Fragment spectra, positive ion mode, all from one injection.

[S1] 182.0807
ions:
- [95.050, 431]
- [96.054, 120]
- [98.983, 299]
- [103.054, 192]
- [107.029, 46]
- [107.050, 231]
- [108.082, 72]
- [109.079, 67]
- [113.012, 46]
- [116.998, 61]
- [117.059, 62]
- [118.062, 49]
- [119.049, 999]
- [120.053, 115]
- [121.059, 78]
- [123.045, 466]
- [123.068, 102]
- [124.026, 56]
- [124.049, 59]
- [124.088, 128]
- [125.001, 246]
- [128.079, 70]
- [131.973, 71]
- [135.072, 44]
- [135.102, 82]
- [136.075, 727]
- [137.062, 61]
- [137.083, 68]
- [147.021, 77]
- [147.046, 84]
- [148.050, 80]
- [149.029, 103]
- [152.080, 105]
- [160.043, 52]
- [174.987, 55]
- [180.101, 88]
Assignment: Likely formula C9H11NO3 ([M+H]+, ion C9H12NO3+). Class: Carboxylic acids and derivatives. RT = 0.4 min.
Fragment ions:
- m/z 95.050 C6H7O+ (C3H5NO2 lost)
- m/z 103.054 C8H7+ (CH5NO3 lost)
- m/z 107.050 C7H7O+ (C2H5NO2 lost)
- m/z 119.049 C8H7O+ (CH5NO2 lost)
- m/z 123.045 C7H7O2+ (C2H5NO lost)
- m/z 136.075 C8H10NO+ (CH2O2 lost)
Chance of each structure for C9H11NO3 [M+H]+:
- o-Tyrosine, NC(Cc1ccccc1O)C(=O)O, p=38%
- Tyrosine, NC(Cc1ccc(O)cc1)C(=O)O, p=29%
- 3-Hydroxyphenylalanine, NC(Cc1cccc(O)c1)C(=O)O, p=4%
- other, p=29%

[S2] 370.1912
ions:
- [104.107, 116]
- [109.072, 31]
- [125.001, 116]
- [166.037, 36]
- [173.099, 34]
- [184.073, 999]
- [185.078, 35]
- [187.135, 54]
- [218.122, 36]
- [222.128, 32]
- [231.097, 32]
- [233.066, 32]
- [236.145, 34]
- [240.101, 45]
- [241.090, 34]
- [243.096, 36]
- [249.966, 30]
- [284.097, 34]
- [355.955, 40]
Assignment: Unassigned. RT = 3.4 min

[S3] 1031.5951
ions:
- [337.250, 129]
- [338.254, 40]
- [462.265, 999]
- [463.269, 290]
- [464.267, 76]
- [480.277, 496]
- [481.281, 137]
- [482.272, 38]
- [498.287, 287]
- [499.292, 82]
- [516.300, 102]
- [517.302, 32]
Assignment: The ion is C52H91N2O14S2+. Class: Steroids and steroid derivatives. RT = 4.2 min.
Chance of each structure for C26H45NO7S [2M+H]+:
- Taurocholic acid, CC(CCC(=O)NCCS(=O)(=O)O)C1CCC2C3C(O)CC4CC(O)CCC4(C)C3CC(O)C12C, p=30%
- CC1CC(O)CC2CC(O)C3C(CC(O)C4(C)C(C(C)CCC(=O)NCCS(=O)(=O)O)CCC34)C12, p=3%
- other, p=67%

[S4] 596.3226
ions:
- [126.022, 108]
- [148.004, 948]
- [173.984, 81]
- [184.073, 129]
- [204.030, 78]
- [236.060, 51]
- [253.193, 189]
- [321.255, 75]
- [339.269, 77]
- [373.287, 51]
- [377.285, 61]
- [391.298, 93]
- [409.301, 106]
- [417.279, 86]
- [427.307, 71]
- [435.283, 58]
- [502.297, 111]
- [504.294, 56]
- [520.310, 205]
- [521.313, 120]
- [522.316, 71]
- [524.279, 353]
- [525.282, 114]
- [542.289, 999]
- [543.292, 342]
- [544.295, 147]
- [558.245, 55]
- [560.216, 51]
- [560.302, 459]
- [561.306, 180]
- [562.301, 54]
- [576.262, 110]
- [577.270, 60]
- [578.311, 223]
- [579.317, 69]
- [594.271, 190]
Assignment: C29H51NO8S, [M+Na]+, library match (level 2). SMILES CC(CCC(O)C(C)C(=O)NCCS(=O)(=O)O)C1CCC2C3C(O)CC4CC(O)CCC4(C)C3CC(O)C12C. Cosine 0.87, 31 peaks. RT = 4.3 min.
Fragment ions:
- m/z 578.311 C29H49NNaO7S+ (H2O lost)

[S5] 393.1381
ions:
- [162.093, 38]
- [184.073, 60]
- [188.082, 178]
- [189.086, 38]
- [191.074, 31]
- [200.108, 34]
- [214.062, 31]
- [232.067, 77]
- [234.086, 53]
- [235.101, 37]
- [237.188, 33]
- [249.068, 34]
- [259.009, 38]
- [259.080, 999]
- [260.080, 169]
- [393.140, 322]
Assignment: Tentative: Riboflavol (C17H20N4O7, [M+H]+), Cc1cc2nc3c(=O)n(O)c(=O)nc-3n(CC(O)C(O)C(O)CO)c2cc1C, or a close isomer. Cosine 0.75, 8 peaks. RT = 3.0 min.
Fragment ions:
- m/z 188.082 C10H10N3O+
- m/z 234.086 C11H12N3O3+
- m/z 260.080 C16H10N3O+
- m/z 393.140 C17H21N4O7+ (precursor)

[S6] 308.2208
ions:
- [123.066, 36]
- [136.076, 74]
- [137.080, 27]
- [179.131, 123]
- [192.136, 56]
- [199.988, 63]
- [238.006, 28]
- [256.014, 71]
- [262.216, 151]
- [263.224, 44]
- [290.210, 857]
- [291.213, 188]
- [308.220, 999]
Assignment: Likely formula C18H29NO3 ([M+H]+, ion C18H30NO3+). RT = 4.4 min.
Fragment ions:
- m/z 136.076 C8H10NO+
- m/z 192.136 C12H18NO+
- m/z 262.216 C17H28NO+ (CH2O2 lost)
- m/z 290.210 C18H28NO2+ (H2O lost)
- m/z 308.220 C18H30NO3+ (precursor)

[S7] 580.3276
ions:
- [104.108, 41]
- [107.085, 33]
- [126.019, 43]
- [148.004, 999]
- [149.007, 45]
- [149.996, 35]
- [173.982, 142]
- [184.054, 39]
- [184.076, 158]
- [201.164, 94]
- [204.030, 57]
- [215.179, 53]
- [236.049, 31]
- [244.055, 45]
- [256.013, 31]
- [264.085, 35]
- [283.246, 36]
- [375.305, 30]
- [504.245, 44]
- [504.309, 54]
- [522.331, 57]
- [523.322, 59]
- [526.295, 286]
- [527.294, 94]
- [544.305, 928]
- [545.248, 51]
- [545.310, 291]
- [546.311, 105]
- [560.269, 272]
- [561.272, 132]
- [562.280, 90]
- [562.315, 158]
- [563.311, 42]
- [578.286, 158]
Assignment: The ion is C29H51NNaO7S+. Class: Steroids and steroid derivatives. RT = 4.6 min.
Fragment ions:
- m/z 126.019 C5H4NO3+
- m/z 173.982 C3H5NNaO4S+
- m/z 201.164 C15H21+
- m/z 215.179 C16H23+
- m/z 527.294 C26H48NaO7S+ (C3H3N lost)
- m/z 562.315 C29H49NNaO6S+ (H2O lost)

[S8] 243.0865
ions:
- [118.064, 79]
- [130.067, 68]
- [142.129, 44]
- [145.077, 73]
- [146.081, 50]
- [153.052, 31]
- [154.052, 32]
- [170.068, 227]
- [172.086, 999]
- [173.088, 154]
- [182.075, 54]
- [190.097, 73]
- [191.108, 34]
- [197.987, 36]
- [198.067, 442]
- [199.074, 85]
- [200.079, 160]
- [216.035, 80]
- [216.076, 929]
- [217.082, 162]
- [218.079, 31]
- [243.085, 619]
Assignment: Level 2: lumichrome | C12H10N4O2 | [M+H]+ | [nH]1c(=O)[nH]c(=O)c2nc3cc(C)c(C)cc3nc12. (Pteridines and derivatives). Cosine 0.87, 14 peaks. RT = 3.5 min.
Fragment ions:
- m/z 118.064 C8H8N+
- m/z 145.077 C9H9N2+ (C3H2N2O2 lost)
- m/z 172.086 C10H10N3+ (C2HNO2 lost)
- m/z 198.067 C11H8N3O+ (CH3NO lost)
- m/z 216.076 C11H10N3O2+ (HCN lost)
- m/z 243.085 C12H11N4O2+ (precursor)

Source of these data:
Source given for the study: animalia
Acquired on: maXis
Preparation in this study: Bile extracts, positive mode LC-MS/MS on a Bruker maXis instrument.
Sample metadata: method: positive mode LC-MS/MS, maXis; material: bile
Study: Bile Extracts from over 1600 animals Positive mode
Tags: Bile Acids, Animals, Bile Salts
